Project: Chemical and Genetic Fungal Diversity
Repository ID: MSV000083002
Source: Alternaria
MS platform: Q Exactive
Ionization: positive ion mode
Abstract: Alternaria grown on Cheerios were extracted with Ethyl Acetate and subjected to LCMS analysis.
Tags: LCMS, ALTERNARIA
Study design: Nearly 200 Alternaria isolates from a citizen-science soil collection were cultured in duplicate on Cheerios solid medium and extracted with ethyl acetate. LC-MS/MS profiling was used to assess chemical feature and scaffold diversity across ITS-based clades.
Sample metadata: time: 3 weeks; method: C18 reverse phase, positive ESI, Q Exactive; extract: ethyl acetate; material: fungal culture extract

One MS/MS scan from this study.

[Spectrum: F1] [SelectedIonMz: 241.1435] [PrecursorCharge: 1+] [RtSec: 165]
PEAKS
pic 107.0856 / 250 C8H11+; pic 114.0915 / 235; pic 117.0700 / 508 C9H9+; pic 119.0856 / 292 C9H11+; pic 121.0648 / 338 C8H9O+
pic 135.0805 / 462 C9H11O+; pic 135.1169 / 275 C10H15+; pic 137.0599 / 356 C8H9O2+; pic 137.0962 / 389 C9H13O+; pic 149.1326 / 317 C11H17+ (loss of C2H4O4)
pic 159.1169 / 257 C12H15+ (loss of CH6O4); pic 163.0754 / 386 C10H11O2+ (loss of C3H10O2); pic 177.1275 / 1000 C12H17O+ (loss of CH2O2 + H2O); pic 181.0861 / 498 C10H13O3+ (loss of C3H8O); pic 195.1013 / 250 C11H15O3+ (loss of C2H6O)
pic 195.1379 / 230 C12H19O2+ (loss of CH2O2); pic 205.1216 / 247 C13H17O2+ (loss of 2 H2O); pic 223.1322 / 338 C13H19O3+ (loss of H2O)
Result: C13H21O4+; most likely C13H20O4 as [M+H]+. No structure assigned. Confidence 0.90.
